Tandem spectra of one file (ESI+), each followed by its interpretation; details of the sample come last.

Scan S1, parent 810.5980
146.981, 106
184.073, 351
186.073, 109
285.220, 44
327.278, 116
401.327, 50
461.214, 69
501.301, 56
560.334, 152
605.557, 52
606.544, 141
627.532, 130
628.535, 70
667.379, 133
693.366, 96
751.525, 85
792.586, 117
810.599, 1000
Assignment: Ion formula C44H86NNaO8P+; adduct and structure open. Another ion of the same compound would help confirm this. Eluted at 856 s.
Assigned peaks: m/z 186.073 C6H13NNaO4+; m/z 401.327 C23H45O5+; m/z 751.525 C41H77NaO8P+ loss of C3H9N; m/z 792.586 C44H84NNaO7P+ loss of H2O; m/z 810.599 C44H86NNaO8P+ precursor

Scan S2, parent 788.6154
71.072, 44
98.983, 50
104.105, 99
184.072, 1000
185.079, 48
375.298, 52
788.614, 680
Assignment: Fragments are those of a phosphatidylcholine. Mass fits PC 36:1, C44H86NO8P, as [M+H]+. Eluted at 857 s.
Assigned peaks: m/z 98.983 H4O4P+; m/z 788.614 C44H87NO8P+ precursor

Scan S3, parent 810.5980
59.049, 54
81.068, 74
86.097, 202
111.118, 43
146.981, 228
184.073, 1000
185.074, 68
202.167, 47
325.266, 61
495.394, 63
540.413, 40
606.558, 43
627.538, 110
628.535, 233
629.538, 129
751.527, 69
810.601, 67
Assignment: Ion formula C44H86NNaO8P+; adduct and structure open. Another ion of the same compound would help confirm this. Eluted at 857 s.
Assigned peaks: m/z 59.049 C3H7O+; m/z 86.097 C5H12N+; m/z 111.118 C8H15+; m/z 146.981 C2H5NaO4P+; m/z 540.413 C29H60NNaO4P+; m/z 627.538 C41H71O4+; m/z 751.527 C41H77NaO8P+ loss of C3H9N; m/z 810.601 C44H86NNaO8P+ precursor

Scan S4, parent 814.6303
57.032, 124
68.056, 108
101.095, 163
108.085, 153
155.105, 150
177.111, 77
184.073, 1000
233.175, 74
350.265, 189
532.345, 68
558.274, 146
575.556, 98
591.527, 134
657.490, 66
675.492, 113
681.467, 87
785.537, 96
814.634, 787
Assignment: Level 3: PC 38:2 | C46H88NO8P | [M+H]+. Sum composition; the individual chains are not resolved. Eluted at 858 s.
Assigned peaks: m/z 101.095 C6H13O+; m/z 233.175 C12H25O4+; m/z 675.492 C37H72O8P+; m/z 814.634 C46H89NO8P+ precursor

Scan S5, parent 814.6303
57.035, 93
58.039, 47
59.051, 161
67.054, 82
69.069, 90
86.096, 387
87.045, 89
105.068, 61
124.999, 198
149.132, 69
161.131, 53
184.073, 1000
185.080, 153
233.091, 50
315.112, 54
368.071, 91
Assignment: Likely formula C46H88NO8P ([M+H]+, ion C46H89NO8P+). Likely class: Glycerophospholipids. Eluted at 859 s.
Assigned peaks: m/z 67.054 C5H7+; m/z 69.069 C5H9+; m/z 86.096 C5H12N+; m/z 87.045 C4H7O2+; m/z 124.999 C2H6O4P+; m/z 149.132 C11H17+; m/z 185.080 C9H13O4+

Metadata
Organism or sample type: Tunicata
Mass spectrometer: 6545 Q-TOF LC/MS
Study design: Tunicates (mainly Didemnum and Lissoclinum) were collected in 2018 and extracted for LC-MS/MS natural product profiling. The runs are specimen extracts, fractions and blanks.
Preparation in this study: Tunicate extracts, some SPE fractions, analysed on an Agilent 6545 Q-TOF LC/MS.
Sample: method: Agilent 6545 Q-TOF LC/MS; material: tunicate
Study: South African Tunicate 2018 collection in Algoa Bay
